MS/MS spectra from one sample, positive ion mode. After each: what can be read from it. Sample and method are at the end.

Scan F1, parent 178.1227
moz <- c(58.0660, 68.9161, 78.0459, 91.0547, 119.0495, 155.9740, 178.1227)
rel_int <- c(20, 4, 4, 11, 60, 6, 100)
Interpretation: Ion formula C11H16NO+; adduct and structure open. Confidence 1.00. RT 5.6 min.
Structure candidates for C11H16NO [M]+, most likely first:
- (3-formylphenyl)methyl-trimethylazanium, C[N+](C)(C)Cc1cccc(C=O)c1: 0.34
- (2-formylphenyl)methyl-trimethylazanium, C[N+](C)(C)Cc1ccccc1C=O: 0.27
- trimethyl(phenacyl)azanium, C[N+](C)(C)CC(=O)c1ccccc1: 0.16
- (4-formylphenyl)methyl-trimethylazanium, C[N+](C)(C)Cc1ccc(C=O)cc1: 0.04
- other: 0.19
Fragment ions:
- 178.1227 = C11H16NO+ (precursor)
- 119.0495 = C8H7O+
- 91.0547 = C7H7+
- 58.0660 = C3H8N+

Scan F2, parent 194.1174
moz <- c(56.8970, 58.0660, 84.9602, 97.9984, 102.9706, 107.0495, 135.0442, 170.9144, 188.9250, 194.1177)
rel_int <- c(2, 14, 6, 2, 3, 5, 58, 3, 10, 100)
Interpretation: Ion formula C11H16NO2+; adduct and structure open. Confidence 1.00. RT 12.3 min.
Structure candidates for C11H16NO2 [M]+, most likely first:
- (4-carboxyphenyl)methyl-trimethylazanium, C[N+](C)(C)Cc1ccc(C(=O)O)cc1: 0.41
- (3-carboxyphenyl)methyl-trimethylazanium, C[N+](C)(C)Cc1cccc(C(=O)O)c1: 0.05
- other: 0.54
Fragment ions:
- 194.1177 = C11H16NO2+ (precursor)
- 135.0442 = C8H7O2+
- 107.0495 = C7H7O+
- 58.0660 = C3H8N+

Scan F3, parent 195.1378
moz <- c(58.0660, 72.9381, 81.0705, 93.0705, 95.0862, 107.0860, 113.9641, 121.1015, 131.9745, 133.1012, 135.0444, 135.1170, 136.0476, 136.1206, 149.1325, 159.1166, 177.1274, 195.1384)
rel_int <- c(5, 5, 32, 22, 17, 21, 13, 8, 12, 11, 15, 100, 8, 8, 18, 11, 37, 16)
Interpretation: Ion formula C12H19O2+; adduct and structure open. Likely class: Lactones. Confidence 1.00. RT 6.7 min.
Fragment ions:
- 195.1384 = C12H19O2+ (precursor)
- 177.1274 = C12H17O+
- 159.1166 = C12H15+
- 149.1325 = C11H17+
- 135.1170 = C10H15+
- 133.1012 = C10H13+
- 121.1015 = C9H13+
- 107.0860 = C8H11+
- 95.0862 = C7H11+
- 93.0705 = C7H9+
- 81.0705 = C6H9+

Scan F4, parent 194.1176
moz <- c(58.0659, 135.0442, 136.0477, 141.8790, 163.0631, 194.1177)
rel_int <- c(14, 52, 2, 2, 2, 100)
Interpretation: C11H16NO2+; most likely C11H15NO2 as [M+H]+. No structure assigned. Confidence 0.92. RT 6.4 min.
Structure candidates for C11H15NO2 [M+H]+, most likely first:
- 1,3-Benzodioxolylbutanamine, CCC(N)Cc1ccc2c(c1)OCO2: 0.12
- CNC(C)Cc1cccc(C(=O)O)c1 (in silico): 0.06
- 3-[[ethyl(methyl)amino]methyl]benzoic acid, CCN(C)Cc1cccc(C(=O)O)c1: 0.05
- other: 0.77
Fragment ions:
- 194.1177 = C11H16NO2+ (precursor)
- 135.0442 = C8H7O2+
- 58.0659 = C3H8N+

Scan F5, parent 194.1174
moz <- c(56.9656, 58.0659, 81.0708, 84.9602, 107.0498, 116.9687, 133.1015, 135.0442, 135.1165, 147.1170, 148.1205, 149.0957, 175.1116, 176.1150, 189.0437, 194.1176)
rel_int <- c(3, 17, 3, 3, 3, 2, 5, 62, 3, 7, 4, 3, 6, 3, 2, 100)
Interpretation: Ion formula C11H16NO2+; adduct and structure open. Confidence 1.00. RT 4.2 min.
Structure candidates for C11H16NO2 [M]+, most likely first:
- (4-carboxyphenyl)methyl-trimethylazanium, C[N+](C)(C)Cc1ccc(C(=O)O)cc1: 0.30
- other: 0.70
Fragment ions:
- 194.1176 = C11H16NO2+ (precursor)
- 149.0957 = C10H13O+
- 135.1165 = C10H15+
- 135.0442 = C8H7O2+
- 133.1015 = C10H13+
- 107.0498 = C7H7O+
- 81.0708 = C6H9+
- 58.0659 = C3H8N+

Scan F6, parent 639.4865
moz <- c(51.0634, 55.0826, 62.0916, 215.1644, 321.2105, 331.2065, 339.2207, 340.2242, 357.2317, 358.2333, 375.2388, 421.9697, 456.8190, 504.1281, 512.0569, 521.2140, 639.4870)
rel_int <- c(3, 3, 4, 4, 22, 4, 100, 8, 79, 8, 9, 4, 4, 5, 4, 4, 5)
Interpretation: Unassigned. RT 6.9 min.

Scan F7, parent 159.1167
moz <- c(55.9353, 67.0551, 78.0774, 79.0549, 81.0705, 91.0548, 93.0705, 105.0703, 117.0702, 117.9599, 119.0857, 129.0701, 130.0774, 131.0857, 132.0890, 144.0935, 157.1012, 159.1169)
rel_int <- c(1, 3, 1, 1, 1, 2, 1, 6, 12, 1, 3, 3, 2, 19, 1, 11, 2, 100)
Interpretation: Ion formula C12H15+; adduct and structure open. Confidence 1.00. RT 5.2 min.
Fragment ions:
- 159.1169 = C12H15+ (precursor)
- 144.0935 = C11H12+•
- 131.0857 = C10H11+
- 130.0774 = C10H10+•
- 129.0701 = C10H9+
- 119.0857 = C9H11+
- 117.0702 = C9H9+
- 105.0703 = C8H9+
- 93.0705 = C7H9+
- 91.0548 = C7H7+
- 81.0705 = C6H9+
- 79.0549 = C6H7+
- 67.0551 = C5H7+

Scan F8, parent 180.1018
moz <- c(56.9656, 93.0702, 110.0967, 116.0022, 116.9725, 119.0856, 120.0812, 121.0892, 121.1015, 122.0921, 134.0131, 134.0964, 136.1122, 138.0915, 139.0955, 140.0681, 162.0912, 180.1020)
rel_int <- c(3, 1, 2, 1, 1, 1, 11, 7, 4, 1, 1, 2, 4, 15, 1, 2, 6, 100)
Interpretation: Ion formula C10H14NO2+; adduct and structure open. Confidence 0.99. RT 5.0 min.
Fragment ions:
- 180.1020 = C10H14NO2+ (precursor)
- 162.0912 = C10H12NO+
- 138.0915 = C8H12NO+
- 136.1122 = C9H14N+
- 134.0964 = C9H12N+
- 121.1015 = C9H13+
- 121.0892 = C8H11N+•
- 120.0812 = C8H10N+
- 119.0856 = C9H11+
- 110.0967 = C7H12N+
- 93.0702 = C7H9+

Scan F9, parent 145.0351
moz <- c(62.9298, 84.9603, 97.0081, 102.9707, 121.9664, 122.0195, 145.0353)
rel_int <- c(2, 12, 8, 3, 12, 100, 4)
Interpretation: Unknown. RT 12.2 min.

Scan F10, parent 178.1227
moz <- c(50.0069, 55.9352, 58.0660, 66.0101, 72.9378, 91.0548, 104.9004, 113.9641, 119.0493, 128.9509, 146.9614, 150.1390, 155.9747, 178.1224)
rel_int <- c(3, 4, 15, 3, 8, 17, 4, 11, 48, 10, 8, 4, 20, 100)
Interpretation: Ion formula C11H16NO+; adduct and structure open. Confidence 1.00. RT 8.2 min.
Structure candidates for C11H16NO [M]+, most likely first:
- (2-formylphenyl)methyl-trimethylazanium, C[N+](C)(C)Cc1ccccc1C=O: 0.28
- trimethyl(phenacyl)azanium, C[N+](C)(C)CC(=O)c1ccccc1: 0.17
- (3-formylphenyl)methyl-trimethylazanium, C[N+](C)(C)Cc1cccc(C=O)c1: 0.11
- (4-formylphenyl)methyl-trimethylazanium, C[N+](C)(C)Cc1ccc(C=O)cc1: 0.07
- other: 0.37
Fragment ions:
- 178.1224 = C11H16NO+ (precursor)
- 119.0493 = C8H7O+
- 91.0548 = C7H7+
- 58.0660 = C3H8N+

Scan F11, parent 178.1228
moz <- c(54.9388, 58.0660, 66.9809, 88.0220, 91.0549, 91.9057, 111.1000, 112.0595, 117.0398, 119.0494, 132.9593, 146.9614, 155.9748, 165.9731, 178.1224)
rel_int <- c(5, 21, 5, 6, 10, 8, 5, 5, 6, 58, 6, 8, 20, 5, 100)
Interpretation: Ion formula C11H16NO+; adduct and structure open. Confidence 1.00. RT 8.7 min.
Structure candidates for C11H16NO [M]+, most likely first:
- trimethyl(phenacyl)azanium, C[N+](C)(C)CC(=O)c1ccccc1: 0.23
- (3-formylphenyl)methyl-trimethylazanium, C[N+](C)(C)Cc1cccc(C=O)c1: 0.18
- (2-formylphenyl)methyl-trimethylazanium, C[N+](C)(C)Cc1ccccc1C=O: 0.17
- (4-formylphenyl)methyl-trimethylazanium, C[N+](C)(C)Cc1ccc(C=O)cc1: 0.04
- other: 0.38
Fragment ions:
- 178.1224 = C11H16NO+ (precursor)
- 119.0494 = C8H7O+
- 91.0549 = C7H7+
- 58.0660 = C3H8N+

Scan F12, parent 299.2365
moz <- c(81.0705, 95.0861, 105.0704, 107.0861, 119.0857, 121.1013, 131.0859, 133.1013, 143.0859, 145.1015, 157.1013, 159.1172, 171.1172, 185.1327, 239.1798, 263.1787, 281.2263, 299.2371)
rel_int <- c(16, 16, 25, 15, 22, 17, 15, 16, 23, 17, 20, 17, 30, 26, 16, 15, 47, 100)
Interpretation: Ion formula C21H31O+; adduct and structure open. Confidence 1.00. RT 4.5 min.
Fragment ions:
- 299.2371 = C21H31O+ (precursor)
- 281.2263 = C21H29+
- 239.1798 = C18H23+
- 185.1327 = C14H17+
- 171.1172 = C13H15+
- 159.1172 = C12H15+
- 157.1013 = C12H13+
- 145.1015 = C11H13+
- 143.0859 = C11H11+
- 133.1013 = C10H13+
- 131.0859 = C10H11+
- 121.1013 = C9H13+
- 119.0857 = C9H11+
- 107.0861 = C8H11+
- 105.0704 = C8H9+
- 95.0861 = C7H11+
- 81.0705 = C6H9+

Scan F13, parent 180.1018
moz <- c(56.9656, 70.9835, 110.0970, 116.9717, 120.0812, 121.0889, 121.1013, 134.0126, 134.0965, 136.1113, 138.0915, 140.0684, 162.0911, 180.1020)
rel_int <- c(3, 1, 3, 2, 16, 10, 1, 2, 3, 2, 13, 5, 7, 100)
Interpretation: Ion formula C10H14NO2+; adduct and structure open. Confidence 0.99. RT 3.4 min.
Fragment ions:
- 180.1020 = C10H14NO2+ (precursor)
- 162.0911 = C10H12NO+
- 138.0915 = C8H12NO+
- 134.0965 = C9H12N+
- 121.1013 = C9H13+
- 121.0889 = C8H11N+•
- 120.0812 = C8H10N+
- 110.0970 = C7H12N+

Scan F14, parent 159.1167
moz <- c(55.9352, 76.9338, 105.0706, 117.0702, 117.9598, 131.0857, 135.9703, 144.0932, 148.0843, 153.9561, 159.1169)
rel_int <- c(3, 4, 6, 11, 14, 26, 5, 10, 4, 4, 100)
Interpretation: Ion formula C12H15+; adduct and structure open. Confidence 1.00. RT 6.7 min.
Fragment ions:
- 159.1169 = C12H15+ (precursor)
- 144.0932 = C11H12+•
- 131.0857 = C10H11+
- 117.0702 = C9H9+
- 105.0706 = C8H9+

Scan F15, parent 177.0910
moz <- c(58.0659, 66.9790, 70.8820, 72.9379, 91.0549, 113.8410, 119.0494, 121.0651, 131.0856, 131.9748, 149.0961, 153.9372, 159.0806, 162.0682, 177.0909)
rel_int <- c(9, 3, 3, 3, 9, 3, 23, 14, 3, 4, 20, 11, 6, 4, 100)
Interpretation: Ion formula C11H13O2+; adduct and structure open. Confidence 1.00. RT 7.9 min.
Fragment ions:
- 177.0909 = C11H13O2+ (precursor)
- 162.0682 = C10H10O2+•
- 159.0806 = C11H11O+
- 149.0961 = C10H13O+
- 131.0856 = C10H11+
- 121.0651 = C8H9O+
- 119.0494 = C8H7O+
- 91.0549 = C7H7+

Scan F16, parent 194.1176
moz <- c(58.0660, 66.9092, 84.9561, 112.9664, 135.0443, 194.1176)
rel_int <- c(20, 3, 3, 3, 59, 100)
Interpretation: C11H16NO2+; most likely C11H15NO2 as [M+H]+. No structure assigned. Confidence 0.91. RT 8.4 min.
Structure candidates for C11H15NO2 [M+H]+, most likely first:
- 1,3-Benzodioxolylbutanamine, CCC(N)Cc1ccc2c(c1)OCO2: 0.16
- 3-[[ethyl(methyl)amino]methyl]benzoic acid, CCN(C)Cc1cccc(C(=O)O)c1: 0.05
- other: 0.79
Fragment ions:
- 194.1176 = C11H16NO2+ (precursor)
- 135.0443 = C8H7O2+
- 58.0660 = C3H8N+

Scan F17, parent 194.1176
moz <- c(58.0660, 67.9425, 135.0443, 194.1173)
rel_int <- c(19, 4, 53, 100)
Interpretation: C11H16NO2+; most likely C11H15NO2 as [M+H]+. No structure assigned. Confidence 0.93. RT 8.9 min.
Structure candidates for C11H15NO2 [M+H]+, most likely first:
- 1,3-Benzodioxolylbutanamine, CCC(N)Cc1ccc2c(c1)OCO2: 0.13
- 3-[[ethyl(methyl)amino]methyl]benzoic acid, CCN(C)Cc1cccc(C(=O)O)c1: 0.06
- CNC(C)Cc1cccc(C(=O)O)c1 (in silico): 0.06
- other: 0.75
Fragment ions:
- 194.1173 = C11H16NO2+ (precursor)
- 135.0443 = C8H7O2+
- 58.0660 = C3H8N+

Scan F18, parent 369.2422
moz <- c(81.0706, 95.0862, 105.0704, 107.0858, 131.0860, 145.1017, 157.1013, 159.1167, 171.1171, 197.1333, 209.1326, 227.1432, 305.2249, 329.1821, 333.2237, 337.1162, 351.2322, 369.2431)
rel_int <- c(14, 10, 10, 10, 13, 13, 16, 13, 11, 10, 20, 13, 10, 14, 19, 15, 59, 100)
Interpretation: Ion formula C24H33O3+; adduct and structure open. Likely class: Steroids and steroid derivatives. Confidence 1.00. RT 4.1 min.
Fragment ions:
- 369.2431 = C24H33O3+ (precursor)
- 351.2322 = C24H31O2+
- 227.1432 = C16H19O+
- 209.1326 = C16H17+
- 197.1333 = C15H17+
- 171.1171 = C13H15+
- 159.1167 = C12H15+
- 157.1013 = C12H13+
- 145.1017 = C11H13+
- 131.0860 = C10H11+
- 107.0858 = C8H11+
- 105.0704 = C8H9+
- 95.0862 = C7H11+
- 81.0706 = C6H9+

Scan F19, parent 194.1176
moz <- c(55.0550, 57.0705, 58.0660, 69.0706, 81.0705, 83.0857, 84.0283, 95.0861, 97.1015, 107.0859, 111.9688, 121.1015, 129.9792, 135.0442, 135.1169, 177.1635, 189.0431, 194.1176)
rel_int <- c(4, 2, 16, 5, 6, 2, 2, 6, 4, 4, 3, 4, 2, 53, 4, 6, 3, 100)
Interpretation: Ion formula C11H16NO2+; adduct and structure open. Confidence 1.00. RT 6.9 min.
Structure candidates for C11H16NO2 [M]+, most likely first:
- (4-carboxyphenyl)methyl-trimethylazanium, C[N+](C)(C)Cc1ccc(C(=O)O)cc1: 0.30
- other: 0.70
Fragment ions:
- 194.1176 = C11H16NO2+ (precursor)
- 135.1169 = C10H15+
- 135.0442 = C8H7O2+
- 121.1015 = C9H13+
- 107.0859 = C8H11+
- 97.1015 = C7H13+
- 95.0861 = C7H11+
- 83.0857 = C6H11+
- 81.0705 = C6H9+
- 69.0706 = C5H9+
- 58.0660 = C3H8N+
- 55.0550 = C4H7+

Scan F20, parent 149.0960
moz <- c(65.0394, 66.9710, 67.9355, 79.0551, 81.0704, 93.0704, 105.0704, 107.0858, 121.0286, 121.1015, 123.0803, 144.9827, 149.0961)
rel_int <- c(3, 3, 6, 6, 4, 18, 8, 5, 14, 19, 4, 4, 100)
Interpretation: Ion formula C10H13O+; adduct and structure open. Confidence 1.00. RT 6.3 min.
Fragment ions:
- 149.0961 = C10H13O+ (precursor)
- 123.0803 = C8H11O+
- 121.1015 = C9H13+
- 107.0858 = C8H11+
- 105.0704 = C8H9+
- 93.0704 = C7H9+
- 81.0704 = C6H9+
- 79.0551 = C6H7+
- 65.0394 = C5H5+

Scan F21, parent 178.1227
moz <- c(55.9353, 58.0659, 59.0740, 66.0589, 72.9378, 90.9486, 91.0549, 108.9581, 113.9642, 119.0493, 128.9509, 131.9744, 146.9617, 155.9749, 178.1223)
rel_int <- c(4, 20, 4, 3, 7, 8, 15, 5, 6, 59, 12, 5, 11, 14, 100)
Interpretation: Ion formula C11H16NO+; adduct and structure open. Confidence 1.00. RT 7.7 min.
Structure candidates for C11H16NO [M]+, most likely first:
- (2-formylphenyl)methyl-trimethylazanium, C[N+](C)(C)Cc1ccccc1C=O: 0.28
- trimethyl(phenacyl)azanium, C[N+](C)(C)CC(=O)c1ccccc1: 0.17
- (3-formylphenyl)methyl-trimethylazanium, C[N+](C)(C)Cc1cccc(C=O)c1: 0.11
- (4-formylphenyl)methyl-trimethylazanium, C[N+](C)(C)Cc1ccc(C=O)cc1: 0.07
- other: 0.37
Fragment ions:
- 178.1223 = C11H16NO+ (precursor)
- 119.0493 = C8H7O+
- 91.0549 = C7H7+
- 58.0659 = C3H8N+

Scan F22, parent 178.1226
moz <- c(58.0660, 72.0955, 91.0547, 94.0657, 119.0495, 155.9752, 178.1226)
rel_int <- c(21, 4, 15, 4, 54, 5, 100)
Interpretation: Ion formula C11H16NO+; adduct and structure open. Confidence 1.00. RT 6.1 min.
Structure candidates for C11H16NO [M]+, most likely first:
- (3-formylphenyl)methyl-trimethylazanium, C[N+](C)(C)Cc1cccc(C=O)c1: 0.34
- (2-formylphenyl)methyl-trimethylazanium, C[N+](C)(C)Cc1ccccc1C=O: 0.27
- trimethyl(phenacyl)azanium, C[N+](C)(C)CC(=O)c1ccccc1: 0.16
- (4-formylphenyl)methyl-trimethylazanium, C[N+](C)(C)Cc1ccc(C=O)cc1: 0.04
- other: 0.19
Fragment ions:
- 178.1226 = C11H16NO+ (precursor)
- 119.0495 = C8H7O+
- 94.0657 = C6H8N+
- 91.0547 = C7H7+
- 58.0660 = C3H8N+

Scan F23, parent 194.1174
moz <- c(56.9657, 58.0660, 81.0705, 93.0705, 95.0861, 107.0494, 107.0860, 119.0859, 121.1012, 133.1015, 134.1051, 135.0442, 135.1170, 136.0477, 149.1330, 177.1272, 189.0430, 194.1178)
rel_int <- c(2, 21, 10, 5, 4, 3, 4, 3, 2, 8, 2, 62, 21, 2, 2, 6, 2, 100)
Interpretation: Ion formula C11H16NO2+; adduct and structure open. Confidence 1.00. RT 5.2 min.
Structure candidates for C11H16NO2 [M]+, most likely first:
- (4-carboxyphenyl)methyl-trimethylazanium, C[N+](C)(C)Cc1ccc(C(=O)O)cc1: 0.30
- other: 0.70
Fragment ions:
- 194.1178 = C11H16NO2+ (precursor)
- 135.1170 = C10H15+
- 135.0442 = C8H7O2+
- 133.1015 = C10H13+
- 119.0859 = C9H11+
- 107.0860 = C8H11+
- 107.0494 = C7H7O+
- 95.0861 = C7H11+
- 93.0705 = C7H9+
- 81.0705 = C6H9+
- 58.0660 = C3H8N+

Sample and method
Organism or sample type: Rattus norvegicus
MS platform: Q Exactive
Study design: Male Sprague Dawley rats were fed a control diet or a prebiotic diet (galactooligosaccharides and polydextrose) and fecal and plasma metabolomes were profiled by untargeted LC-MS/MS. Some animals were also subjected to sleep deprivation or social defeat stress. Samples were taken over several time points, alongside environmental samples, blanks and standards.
Strain: Sprague Dawley
Method: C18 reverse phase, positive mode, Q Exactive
Sleep: sleep deprivation
Treatment: prebiotic diet (GOS and polydextrose)
Material: feces
Extract: methanol-water methanol-water (1:1)
Latitude and longitude as deposited: 42.06 N, 87.67 W
Time: time point 4
Study: ONR Primary - Stool and Plasma
